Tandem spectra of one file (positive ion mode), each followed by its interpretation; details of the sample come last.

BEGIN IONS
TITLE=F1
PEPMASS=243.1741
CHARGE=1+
79.0549 48 C6H7+
91.0547 74 C7H7+
107.0495 62 C7H7O+
115.0544 39 C9H7+
117.0701 45 C9H9+
131.0854 51 C10H11+
144.0568 30 C10H8O+•
145.0647 58 C10H9O+
159.0804 87 C11H11O+
243.1743 100 precursor
END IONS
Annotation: Ion formula C17H23O+; adduct and structure open. CE 27.5.

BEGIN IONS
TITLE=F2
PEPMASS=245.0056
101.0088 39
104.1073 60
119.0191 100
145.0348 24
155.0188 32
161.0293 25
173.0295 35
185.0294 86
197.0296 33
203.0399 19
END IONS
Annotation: Unassigned. CE 27.5.

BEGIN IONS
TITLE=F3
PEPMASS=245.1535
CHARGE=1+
69.0706 24 C5H9+
91.0547 33 C7H7+
105.0703 23 C8H9+
119.0857 65 C9H11+
143.0856 25 C11H11+
147.0802 23 C10H11O+
157.1014 26 C12H13+
199.1481 43 C15H19+
227.1430 33 C16H19O+
245.1537 100 precursor
END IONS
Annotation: Ion formula C16H21O2+; adduct and structure open. CE 27.5.

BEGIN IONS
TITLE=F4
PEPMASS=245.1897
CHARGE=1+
55.0550 25 C4H7+
57.0343 19 C3H5O+
67.0550 19 C5H7+
79.0549 29 C6H7+
83.0497 60 C5H7O+
91.0547 49 C7H7+
105.0701 43 C8H9+
119.0857 19 C9H11+
161.0961 19 C11H13O+
245.1898 100 precursor
END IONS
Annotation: Ion formula C17H25O+; adduct and structure open. CE 27.5.

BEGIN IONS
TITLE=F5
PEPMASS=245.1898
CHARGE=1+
57.0344 17 C3H5O+
79.0549 7 C6H7+
91.0548 13 C7H7+
105.0703 12 C8H9+
117.0702 16 C9H9+
119.0856 7 C9H11+
135.0806 7 C9H11O+
145.0648 12 C10H9O+
161.0962 20 C11H13O+
245.1899 100 precursor
END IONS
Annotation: Ion formula C17H25O+; adduct and structure open. CE 27.5.

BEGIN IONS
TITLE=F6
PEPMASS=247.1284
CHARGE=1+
55.0551 13 C4H7+
72.0815 100 C4H10N+
88.0398 7 C3H6NO2+
102.0552 8 C4H8NO2+
143.0854 8
148.0604 17 C5H10NO4+
187.1116 9
201.1273 9
229.1222 16
247.1313 10 precursor
END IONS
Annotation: Likely formula C10H18N2O5 ([M+H]+, ion C10H19N2O5+). CE 27.5.
Ranked candidates for C10H18N2O5 [M+H]+: Val-Glu, CC(C)C(N)C(=O)NC(CCC(=O)O)C(=O)O 0.22; other 0.78

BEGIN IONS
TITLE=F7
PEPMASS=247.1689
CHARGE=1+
79.0548 41 C6H7+
91.0546 43 C7H7+
93.0703 39 C7H9+
105.0702 42 C8H9+
131.0855 66 C10H11+
145.1010 44 C11H13+
159.1167 37 C12H15+
201.1636 100 C15H21+
229.1581 35 C16H21O+
247.1691 80 precursor
END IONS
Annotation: Ion formula C16H23O2+; adduct and structure open. CE 27.5.

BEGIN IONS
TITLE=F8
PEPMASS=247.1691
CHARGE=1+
79.0549 29 C6H7+
81.0705 44 C6H9+
91.0547 45 C7H7+
105.0702 55 C8H9+
119.0857 32 C9H11+
131.0855 35 C10H11+
133.1011 26 C10H13+
145.1012 37 C11H13+
229.1224 30
247.1691 100 precursor
END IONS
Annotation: Ion formula C16H23O2+; adduct and structure open. CE 27.5.

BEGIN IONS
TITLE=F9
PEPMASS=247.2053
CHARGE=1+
81.0704 67 C6H9+
95.0860 56 C7H11+
105.0702 31 C8H9+
119.0856 27 C9H11+
121.1013 26 C9H13+
137.1322 25 C10H17+
159.1167 43 C12H15+
173.1325 32 C13H17+
229.1949 100 C17H25+
247.2057 62 precursor
END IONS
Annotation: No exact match. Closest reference: FA 18:3 ([M+H-H2O]+ 261.2213), shifted by -14.0157 (-CH2). That gives C17H27O+. The formula is firmer than the structure. CE 27.5.

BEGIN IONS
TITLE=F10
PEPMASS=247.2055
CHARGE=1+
67.0549 13 C5H7+
71.0498 13 C4H7O+
79.0548 28 C6H7+
81.0705 12 C6H9+
91.0547 17 C7H7+
93.0703 22 C7H9+
107.0492 12 C7H7O+
131.0856 13 C10H11+
149.0960 22 C10H13O+
247.2056 100 precursor
END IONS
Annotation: Ion formula C17H27O+; adduct and structure open. CE 27.5.

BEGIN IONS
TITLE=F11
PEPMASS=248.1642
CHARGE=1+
118.0653 6 C8H8N+
132.0804 3 C9H10N+
146.0960 2 C10H12N+
176.1433 14 C12H18N+
190.0859 14 C11H12NO2+
202.1587 3 C14H20N+
204.1017 7 C12H14NO2+
218.1173 5 C13H16NO2+
230.1249 2
248.1642 100 precursor
END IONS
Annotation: Likely formula C15H21NO2 ([M+H]+, ion C15H22NO2+). CE 27.5.

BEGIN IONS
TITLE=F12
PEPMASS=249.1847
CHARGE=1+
67.0550 30 C5H7+
79.0548 100 C6H7+
81.0704 38 C6H9+
91.0547 40 C7H7+
93.0703 99 C7H9+
105.0702 29 C8H9+
107.0858 45 C8H11+
121.1013 47 C9H13+
135.1168 41 C10H15+
249.1847 72 precursor
END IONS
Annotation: Ion formula C16H25O2+; adduct and structure open. CE 27.5.

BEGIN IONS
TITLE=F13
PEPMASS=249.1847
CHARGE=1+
69.0706 22 C5H9+
81.0704 17 C6H9+
95.0860 16 C7H11+
105.0702 21 C8H9+
107.0858 16 C8H11+
119.0857 31 C9H11+
133.1012 23 C10H13+
175.1481 14 C13H19+
231.1740 16 C16H23O+
249.1848 100 precursor
END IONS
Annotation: Ion formula C16H25O2+; adduct and structure open. CE 27.5.

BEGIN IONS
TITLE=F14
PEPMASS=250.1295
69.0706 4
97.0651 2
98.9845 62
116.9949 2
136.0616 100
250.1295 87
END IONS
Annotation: No annotation. CE 27.5.

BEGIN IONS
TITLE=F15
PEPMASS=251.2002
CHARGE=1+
67.0550 100 C5H7+
79.0548 16 C6H7+
81.0705 88 C6H9+
93.0703 17 C7H9+
95.0859 65 C7H11+
98.9845 92
107.0857 11 C8H11+
109.1014 46 C8H13+
123.1169 27 C9H15+
251.2005 37 precursor
END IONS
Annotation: Ion formula C16H27O2+; adduct and structure open. CE 27.5.

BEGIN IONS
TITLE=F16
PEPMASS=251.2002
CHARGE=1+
67.0550 100 C5H7+
79.0548 20 C6H7+
81.0704 92 C6H9+
93.0703 23 C7H9+
95.0860 71 C7H11+
98.9846 60
107.0858 16 C8H11+
109.1014 47 C8H13+
123.1169 24 C9H15+
251.2004 38 precursor
END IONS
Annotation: Ion formula C16H27O2+; adduct and structure open. Likely class: Fatty Acyls. CE 27.5.

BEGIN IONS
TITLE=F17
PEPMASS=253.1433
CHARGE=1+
57.0343 18 C3H5O+
67.0550 34 C5H7+
79.0548 21 C6H7+
81.0341 13 C5H5O+
81.0705 20 C6H9+
83.0497 21 C5H7O+
91.0547 100 C7H7+
98.9845 39
105.0702 36 C8H9+
133.1011 35 C10H13+
END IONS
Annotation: Ion formula C14H21O4+; adduct and structure open. CE 27.5.

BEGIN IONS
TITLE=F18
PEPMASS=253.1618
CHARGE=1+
81.0704 19 C6H9+
95.0860 19 C7H11+
98.9845 19
105.0702 42 C8H9+
107.0858 14 C8H11+
109.1014 13 C8H13+
119.0856 99 C9H11+
147.1167 20 C11H15+
203.1792 21 C15H23+
253.1618 100 precursor
END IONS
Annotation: Best formula C15H24OS as [M+H]+; not identified further. CE 27.5.

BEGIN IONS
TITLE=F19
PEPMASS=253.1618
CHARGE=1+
81.0705 13 C6H9+
95.0860 12 C7H11+
98.9845 14
105.0702 34 C8H9+
107.0858 8 C8H11+
119.0857 99 C9H11+
121.1013 8 C9H13+
147.1167 10 C11H15+
203.1794 12 C15H23+
253.1619 100 precursor
END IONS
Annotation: Best ion formula, uncertain: C15H25OS+. CE 27.5.

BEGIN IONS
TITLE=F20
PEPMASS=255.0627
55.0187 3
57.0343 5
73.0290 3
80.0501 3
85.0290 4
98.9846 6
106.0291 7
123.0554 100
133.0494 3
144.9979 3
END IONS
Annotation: Unknown. CE 27.5.

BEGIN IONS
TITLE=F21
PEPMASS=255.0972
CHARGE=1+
55.0186 2 C3H3O+
57.0344 3 C3H5O+
80.0499 2 C5H6N+
85.0290 2 C4H5O2+
106.0291 7 C6H4NO+
123.0555 100 C6H7N2O+
133.0496 2
END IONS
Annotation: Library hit: Nicotinamide riboside; C11H15N2O5; [M]+; c1cc[n+](C2OC(CO)C(O)C2O)cc1C(N)=O. CE 27.5.

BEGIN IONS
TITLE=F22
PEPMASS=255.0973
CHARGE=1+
55.0186 2 C3H3O+
57.0342 4 C3H5O+
69.0342 3 C4H5O+
73.0290 2 C3H5O2+
80.0500 3
85.0289 4 C4H5O2+
97.0286 2 C5H5O2+
106.0290 7 C6H4NO+
119.0192 2
123.0553 100 C6H7N2O+
END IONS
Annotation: Level 2: Nicotinamide riboside | C11H15N2O5 | [M]+ | c1(C(N)=O)ccc[n+](C2OC(CO)C(O)C2O)c1. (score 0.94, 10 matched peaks). CE 27.5.

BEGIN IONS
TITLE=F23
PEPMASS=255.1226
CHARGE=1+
55.0187 27 C3H3O+
57.0343 30 C3H5O+
79.0548 63 C6H7+
91.0547 99 C7H7+
93.0704 40 C7H9+
98.9846 36
107.0858 50 C8H11+
117.0701 77 C9H9+
135.0804 100 C9H11O+
255.1228 48 precursor
END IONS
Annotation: Ion formula C13H19O5+; adduct and structure open. CE 27.5.

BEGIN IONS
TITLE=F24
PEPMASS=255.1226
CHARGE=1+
55.0187 27 C3H3O+
57.0343 30 C3H5O+
79.0548 63 C6H7+
91.0547 99 C7H7+
93.0704 40 C7H9+
98.9846 36
107.0858 50 C8H11+
117.0701 77 C9H9+
135.0804 100 C9H11O+
255.1228 48 precursor
END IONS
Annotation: Ion formula C13H19O5+; adduct and structure open. CE 27.5.

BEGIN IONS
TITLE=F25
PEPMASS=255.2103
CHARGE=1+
91.0546 58 C7H7+
98.9845 42
115.0544 45 C9H7+
117.0700 81 C9H9+
128.0620 54 C10H8+•
129.0699 100 C10H9+
143.0854 71 C11H11+
157.1013 47 C12H13+
171.1166 37 C13H15+
255.2104 90 precursor
END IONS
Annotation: Ion formula C19H27+; adduct and structure open. CE 27.5.

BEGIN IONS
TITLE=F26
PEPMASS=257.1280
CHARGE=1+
186.1151 12 C12H14N2+•
200.0942 10 C12H12N2O+•
201.1384 17 C13H17N2+
212.1071 13 C14H14NO+
228.0888 12 C13H12N2O2+•
229.0983 19 C13H13N2O2+
229.1333 61 C14H17N2O+
241.0968 9 C14H13N2O2+
242.1050 11 C14H14N2O2+•
257.1283 100 precursor
END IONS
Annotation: Ion formula C15H17N2O2+; adduct and structure open. CE 27.5.

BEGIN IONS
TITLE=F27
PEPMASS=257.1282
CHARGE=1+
200.0939 21 C12H12N2O+•
201.1384 17 C13H17N2+
212.1068 16 C14H14NO+
213.1018 13 C13H13N2O+
228.0886 28
229.0980 29 C13H13N2O2+
229.1332 57 C14H17N2O+
241.0969 23 C14H13N2O2+
242.1048 46 C14H14N2O2+•
257.1283 100 precursor
END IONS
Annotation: Ion formula C15H17N2O2+; adduct and structure open. CE 27.5.

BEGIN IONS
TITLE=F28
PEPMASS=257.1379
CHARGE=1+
67.0549 4
81.0340 100 C5H5O+
91.0546 13 C7H7+
93.0702 6 C7H9+
119.0856 17 C9H11+
121.0650 5 C8H9O+
137.0959 16 C9H13O+
147.0803 5 C10H11O+
165.0908 32 C10H13O2+
239.1275 5 C13H19O4+
END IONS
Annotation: Ion formula C13H21O5+; adduct and structure open. CE 27.5.

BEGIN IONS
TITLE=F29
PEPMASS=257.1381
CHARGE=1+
57.0343 23 C3H5O+
67.0550 30 C5H7+
81.0341 81 C5H5O+
91.0547 83 C7H7+
93.0703 34 C7H9+
95.0859 26 C7H11+
119.0857 100 C9H11+
137.0960 48 C9H13O+
165.0910 56 C10H13O2+
257.1380 28 precursor
END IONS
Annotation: Ion formula C13H21O5+; adduct and structure open. CE 27.5.

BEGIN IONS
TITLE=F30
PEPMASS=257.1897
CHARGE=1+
93.0703 18 C7H9+
105.0702 29 C8H9+
119.0857 22 C9H11+
121.1013 100 C9H13+
135.0804 17 C9H11O+
143.0854 21 C11H11+
145.1011 23 C11H13+
157.1010 20 C12H13+
199.1480 34 C15H19+
257.1897 88 precursor
END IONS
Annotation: Ion formula C18H25O+; adduct and structure open. CE 27.5.

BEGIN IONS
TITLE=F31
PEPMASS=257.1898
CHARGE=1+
119.0858 18 C9H11+
131.0856 22 C10H11+
143.0854 17 C11H11+
145.1011 28 C11H13+
157.1011 25 C12H13+
159.1168 36 C12H15+
173.1325 28 C13H17+
199.1481 22 C15H19+
239.1792 18 C18H23+
257.1898 100 precursor
END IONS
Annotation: Ion formula C18H25O+; adduct and structure open. CE 27.5.

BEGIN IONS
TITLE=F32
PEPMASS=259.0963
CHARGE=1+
69.0706 14 C5H9+
79.0549 14 C6H7+
89.0392 6 C7H5+
97.0652 100 C6H9O+
135.0440 8 C8H7O2+
161.0232 21 C9H5O3+
163.0389 39 C9H7O3+
173.0233 42
215.0701 42 C13H11O3+
259.0963 18 precursor
END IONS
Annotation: Ion formula C15H15O4+; adduct and structure open. CE 27.5.

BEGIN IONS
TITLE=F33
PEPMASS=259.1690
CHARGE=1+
55.0187 33 C3H3O+
79.0548 31 C6H7+
81.0340 22 C5H5O+
91.0547 17 C7H7+
97.0650 19 C6H9O+
105.0339 22 C7H5O+
105.0703 32 C8H9+
107.0493 23 C7H7O+
161.0597 86 C10H9O2+
259.1691 100 precursor
END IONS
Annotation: Ion formula C17H23O2+; adduct and structure open. CE 27.5.

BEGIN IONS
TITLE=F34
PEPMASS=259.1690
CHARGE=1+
55.0187 100 C3H3O+
79.0549 57 C6H7+
91.0547 28 C7H7+
95.0495 28 C6H7O+
97.0653 17 C6H9O+
103.0545 28 C8H7+
105.0339 20 C7H5O+
105.0702 29 C8H9+
115.0544 31 C9H7+
161.0597 62 C10H9O2+
END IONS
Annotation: Ion formula C17H23O2+; adduct and structure open. CE 27.5.

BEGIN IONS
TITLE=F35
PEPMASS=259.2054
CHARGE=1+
69.0706 34 C5H9+
105.0702 29 C8H9+
119.0857 48 C9H11+
133.1013 40 C10H13+
145.1012 34 C11H13+
159.1168 32 C12H15+
161.1326 34 C12H17+
175.1481 88 C13H19+
201.1636 28 C15H21+
259.2057 100 precursor
END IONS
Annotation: Ion formula C18H27O+; adduct and structure open. Likely class: Prenol lipids. CE 27.5.

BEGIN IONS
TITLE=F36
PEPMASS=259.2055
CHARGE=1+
69.0706 37 C5H9+
71.0498 24 C4H7O+
105.0701 26 C8H9+
119.0856 55 C9H11+
133.1012 34 C10H13+
145.1013 32 C11H13+
159.1170 28 C12H15+
161.1324 30 C12H17+
175.1481 75 C13H19+
259.2054 100 precursor
END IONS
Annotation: Ion formula C18H27O+; adduct and structure open. CE 27.5.

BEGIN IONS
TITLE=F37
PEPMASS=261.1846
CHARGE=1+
55.0187 53 C3H3O+
65.0393 14 C5H5+
69.0706 12 C5H9+
79.0549 24 C6H7+
81.0341 22 C5H5O+
91.0547 79 C7H7+
107.0494 19 C7H7O+
115.0545 36 C9H7+
135.0440 77 C8H7O2+
163.0752 100 C10H11O2+
END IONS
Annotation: Ion formula C17H25O2+; adduct and structure open. CE 27.5.

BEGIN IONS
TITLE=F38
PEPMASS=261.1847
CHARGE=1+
67.0550 25 C5H7+
79.0548 76 C6H7+
91.0547 100 C7H7+
93.0703 38 C7H9+
105.0702 45 C8H9+
107.0495 28 C7H7O+
117.0700 39 C9H9+
131.0855 47 C10H11+
163.0753 40 C10H11O2+
261.1847 59 precursor
END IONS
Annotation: Ion formula C17H25O2+; adduct and structure open. CE 27.5.

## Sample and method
Species named by the depositors: Oenanthe javanica
Instrument: Q Exactive
Project: Reference metabolome of Oenanthe javanica, several tissues, redundant spectra removed
